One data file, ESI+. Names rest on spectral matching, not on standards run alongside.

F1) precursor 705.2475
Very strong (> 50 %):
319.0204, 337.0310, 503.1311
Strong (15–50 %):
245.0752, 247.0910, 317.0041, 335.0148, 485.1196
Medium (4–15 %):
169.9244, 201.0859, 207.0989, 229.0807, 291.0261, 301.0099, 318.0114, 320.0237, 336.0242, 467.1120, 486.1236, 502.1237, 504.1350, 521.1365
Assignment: Unknown. Elutes at 1.9 min.

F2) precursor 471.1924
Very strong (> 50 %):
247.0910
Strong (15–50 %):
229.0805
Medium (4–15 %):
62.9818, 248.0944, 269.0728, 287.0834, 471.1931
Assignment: Unassigned. Elutes at 1.9 min.

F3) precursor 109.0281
Very strong (> 50 %):
109.0281 [C6H5O2+ (precursor)]
Strong (15–50 %):
53.0388 [C4H5+ (C2O2 lost)], 81.0333 [C5H5O+ (CO lost)]
Weak (≤ 4 %):
82.0366
Assignment: Ion formula C6H5O2+; adduct and structure open. Confidence 1.00. Elutes at 1.8 min.

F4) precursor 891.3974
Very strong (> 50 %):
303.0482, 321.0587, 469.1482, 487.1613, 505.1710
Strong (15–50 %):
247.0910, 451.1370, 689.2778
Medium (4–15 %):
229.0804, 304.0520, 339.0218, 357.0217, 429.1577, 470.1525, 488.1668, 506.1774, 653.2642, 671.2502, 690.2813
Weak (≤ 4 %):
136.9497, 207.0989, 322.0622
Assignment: Not annotated. Elutes at 1.9 min.

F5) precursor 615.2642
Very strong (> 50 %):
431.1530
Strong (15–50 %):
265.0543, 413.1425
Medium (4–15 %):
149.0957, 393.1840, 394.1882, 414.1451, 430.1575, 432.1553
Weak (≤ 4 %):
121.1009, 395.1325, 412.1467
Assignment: Unassigned. Elutes at 1.9 min.

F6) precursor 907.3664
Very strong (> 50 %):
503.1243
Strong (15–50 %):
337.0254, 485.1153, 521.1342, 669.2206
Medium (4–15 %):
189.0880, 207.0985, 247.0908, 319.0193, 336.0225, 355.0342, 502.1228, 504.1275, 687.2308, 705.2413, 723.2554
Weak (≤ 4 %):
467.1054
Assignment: Unassigned. Elutes at 1.8 min.

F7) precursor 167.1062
Very strong (> 50 %):
79.0540 [C6H7+ (C4H8O2 lost)], 121.1009
Strong (15–50 %):
81.0697 [C6H9+ (C4H6O2 lost)], 93.0696 [C7H9+ (C3H6O2 lost)], 97.0645 [C6H9O+ (C4H6O lost)], 111.0438 [C6H7O2+ (C4H8 lost)], 123.0801 [C8H11O+ (C2H4O lost)], 125.0594 [C7H9O2+ (C3H6 lost)], 149.0957 [C10H13O+ (H2O lost)], 167.1062 [C10H15O2+ (precursor)]
Medium (4–15 %):
67.0542 [C5H7+], 95.0853 [C7H11+ (C3H4O2 lost)], 107.0853 [C8H11+ (C2H4O2 lost)], 122.1042, 131.0851 [C10H11+ (2 H2O lost)]
Weak (≤ 4 %):
55.0544, 57.0336, 69.0697, 83.0489, 91.0539, 107.0488, 123.1164
Assignment: Ion formula C10H15O2+; adduct and structure open. Confidence 1.00. Elutes at 1.9 min.

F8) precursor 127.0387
Very strong (> 50 %):
81.0333 [C5H5O+ (CH2O2 lost)], 109.0282 [C6H5O2+ (H2O lost)]
Strong (15–50 %):
127.0386 [C6H7O3+ (precursor)]
Medium (4–15 %):
53.0388 [C4H5+ (C2H2O3 lost)], 82.0366, 110.0315
Weak (≤ 4 %):
81.0697, 85.0282
Assignment: Ion formula C6H7O3+; adduct and structure open. Confidence 1.00. Elutes at 1.9 min.

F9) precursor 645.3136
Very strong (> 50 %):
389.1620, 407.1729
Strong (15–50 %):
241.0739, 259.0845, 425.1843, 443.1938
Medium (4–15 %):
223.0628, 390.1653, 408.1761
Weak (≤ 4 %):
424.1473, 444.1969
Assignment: No confident match or formula. Elutes at 1.9 min.

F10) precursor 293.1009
Very strong (> 50 %):
257.0802 [C15H13O4+ (2 H2O lost)]
Strong (15–50 %):
229.0854 [C14H13O3+ (CH2O2 + H2O lost)], 275.0907 [C15H15O5+ (H2O lost)]
Medium (4–15 %):
201.0905 [C13H13O2+ (C2H4O4 lost)], 211.0748 [C14H11O2+ (CH6O4 lost)], 213.0907 [C14H13O2+ (CH4O4 lost)], 231.1008 [C14H15O3+ (CH2O3 lost)], 239.0695 [C15H11O3+ (3 H2O lost)], 258.0836
Weak (≤ 4 %):
69.0334 [C4H5O+], 197.0593 [C13H9O2+ (C2H8O4 lost)], 247.0935, 293.1013 [C15H17O6+ (precursor)]
Assignment: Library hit: Altenuene; C15H16O6; [M+H]+; COc1cc(O)c2c(c1)C1=CC(O)C(O)CC1(C)OC2=O. No standard was run, so an isomer is possible. Elutes at 1.8 min.

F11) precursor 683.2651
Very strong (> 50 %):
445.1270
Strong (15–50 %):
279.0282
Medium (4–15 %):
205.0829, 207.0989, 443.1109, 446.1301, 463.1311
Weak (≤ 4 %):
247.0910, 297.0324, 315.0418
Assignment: No annotation. Elutes at 1.8 min.

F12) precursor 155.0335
Very strong (> 50 %):
109.0281 [C6H5O2+ (CH2O2 lost)]
Strong (15–50 %):
81.0333 [C5H5O+ (C2H2O3 lost)], 137.0229 [C7H5O3+ (H2O lost)]
Medium (4–15 %):
53.0388 [C4H5+], 71.0126 [C3H3O2+ (C4H4O2 lost)], 110.0314, 127.0386 [C6H7O3+ (CO lost)], 155.0334 [C7H7O4+ (precursor)]
Weak (≤ 4 %):
109.1008
Assignment: Ion formula C7H7O4+; adduct and structure open. Confidence 1.00. Elutes at 1.8 min.

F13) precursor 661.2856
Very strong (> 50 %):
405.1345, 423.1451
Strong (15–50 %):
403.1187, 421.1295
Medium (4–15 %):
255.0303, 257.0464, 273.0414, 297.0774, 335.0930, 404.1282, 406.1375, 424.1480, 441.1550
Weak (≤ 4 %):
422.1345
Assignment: No annotation. Elutes at 1.9 min.

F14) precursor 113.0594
Very strong (> 50 %):
69.0334 [C4H5O+ (C2H4O lost)], 113.0594 [C6H9O2+ (precursor)]
Strong (15–50 %):
67.0542 [C5H7+ (CH2O2 lost)], 71.0490 [C4H7O+ (C2H2O lost)], 95.0489 [C6H7O+ (H2O lost)]
Medium (4–15 %):
57.0336 [C3H5O+ (C3H4O lost)], 68.0494, 68.9970 [C3HO2+ (C3H8 lost)], 70.0286, 85.0282 [C4H5O2+ (C2H4 lost)], 85.0646 [C5H9O+ (CO lost)], 95.0125, 96.0077, 96.0805
Weak (≤ 4 %):
53.0024 [C3HO+ (C3H8O lost)], 65.0386, 68.0574, 69.0698 [C5H9+ (CO2 lost)], 72.9371, 79.0540, 84.0523, 95.0851
Assignment: Ion formula C6H9O2+; adduct and structure open. Confidence 1.00. Elutes at 1.9 min.

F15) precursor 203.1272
Very strong (> 50 %):
121.1008, 167.1062 [C10H15O2+ (2 H2O lost)]
Strong (15–50 %):
79.0540 [C6H7+], 81.0697 [C6H9+], 93.0696 [C7H9+], 125.0593 [C7H9O2+ (C3H10O2 lost)], 139.1114 [C9H15O+ (CH2O2 + H2O lost)], 149.0957 [C10H13O+ (3 H2O lost)], 185.1168 [C10H17O3+ (H2O lost)]
Medium (4–15 %):
67.0542 [C5H7+], 95.0853 [C7H11+], 97.0645 [C6H9O+], 111.0437 [C6H7O2+ (C4H12O2 lost)], 122.1041, 123.1164 [C9H15+ (CH4O4 lost)], 131.0851 [C10H11+ (H8O4 lost)], 168.1096
Weak (≤ 4 %):
57.0336, 123.0800, 166.0939
Assignment: Ion formula C10H19O4+; adduct and structure open. Confidence 1.00. Elutes at 1.9 min.

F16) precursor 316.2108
Very strong (> 50 %):
102.0911 [C5H12NO+], 316.2107 [C16H30NO5+ (precursor)]
Strong (15–50 %):
123.1164 [C9H15+]
Medium (4–15 %):
62.0601 [C2H8NO+], 81.0697 [C6H9+], 115.0386 [C5H7O3+]
Weak (≤ 4 %):
128.1066
Assignment: Likely formula C16H29NO5 ([M+H]+, ion C16H30NO5+). Confidence 0.91. Elutes at 1.9 min.
Ranked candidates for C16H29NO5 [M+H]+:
  COC(=O)CCC(=O)OCCN1C(C)(C)CC(O)CC1(C)C: 11%
  CC1(C)CC(OC(=O)CCCC(=O)O)CC(C)(C)N1CCO (in silico): 3%
  COC(=O)CCC(=O)OC1CC(C)(C)N(CCO)C(C)(C)C1 (in silico): 3%
  something else: 83%

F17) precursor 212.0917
Very strong (> 50 %):
57.0700 [C4H9+]
Strong (15–50 %):
117.0695 [C9H9+ (CH5NO4 lost)], 170.0806 [C8H12NO3+ (C2H2O lost)], 194.0266
Medium (4–15 %):
70.0650 [C4H8N+], 81.0696 [C6H9+], 85.0645 [C5H9O+], 93.0696 [C7H9+], 107.0853 [C8H11+], 125.0593 [C7H9O2+ (C3H5NO2 lost)], 128.0339 [C5H6NO3+ (C5H8O lost)], 140.0338 [C6H6NO3+ (C4H8O lost)], 151.0737, 153.0542 [C8H9O3+ (C2H5NO lost)], 156.0650 [C7H10NO3+ (C3H4O lost)], 166.0318, 167.0695 [C9H11O3+ (CH3NO lost)], 167.1062, 175.0861, 194.0809 [C10H12NO3+ (H2O lost)], 195.0644 [C10H11O4+ (NH3 lost)], 212.0930 [C10H14NO4+ (precursor)]
Assignment: Ion formula C10H14NO4+; adduct and structure open. Confidence 0.99. Elutes at 2.0 min.

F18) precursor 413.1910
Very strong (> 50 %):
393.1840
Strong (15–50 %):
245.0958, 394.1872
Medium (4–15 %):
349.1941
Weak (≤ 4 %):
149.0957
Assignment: No confident match or formula. Elutes at 1.9 min.

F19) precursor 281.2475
Very strong (> 50 %):
69.0698 [C5H9+], 81.0697 [C6H9+], 83.0853 [C6H11+], 95.0853 [C7H11+], 97.1010 [C7H13+], 245.2256 [C18H29+ (2 H2O lost)], 263.2365 [C18H31O+ (H2O lost)]
Strong (15–50 %):
55.0544 [C4H7+], 57.0700 [C4H9+], 67.0542 [C5H7+], 71.0854 [C5H11+], 93.0696 [C7H9+], 109.1009 [C8H13+], 111.1165 [C8H15+], 119.0853 [C9H11+], 121.1008, 123.1164 [C9H15+], 127.0498, 133.1009 [C10H13+], 135.1164 [C10H15+], 147.1164 [C11H15+], 161.1320
Assignment: Ion formula C18H33O2+; adduct and structure open. Confidence 1.00. Elutes at 1.8 min.

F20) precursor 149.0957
Very strong (> 50 %):
93.0696 [C7H9+ (C3H4O lost)], 149.0957 [C10H13O+ (precursor)]
Strong (15–50 %):
79.0540 [C6H7+ (C4H6O lost)], 91.0540 [C7H7+ (C3H6O lost)], 121.1008, 131.0852 [C10H11+ (H2O lost)]
Medium (4–15 %):
55.0180 [C3H3O+ (C7H10 lost)], 67.0542 [C5H7+ (C5H6O lost)], 94.0731, 105.0697 [C8H9+ (C2H4O lost)], 107.0488 [C7H7O+ (C3H6 lost)], 107.0852 [C8H11+ (C2H2O lost)], 121.0646 [C8H9O+ (C2H4 lost)]
Weak (≤ 4 %):
95.0488, 122.1040
Assignment: Ion formula C10H13O+; adduct and structure open. Confidence 1.00. Elutes at 1.9 min.

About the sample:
Organism: Alternaria
Instrument: Q Exactive
Run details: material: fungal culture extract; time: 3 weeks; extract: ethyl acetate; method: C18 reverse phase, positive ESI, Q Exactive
Dataset: Chemical and Genetic Fungal Diversity
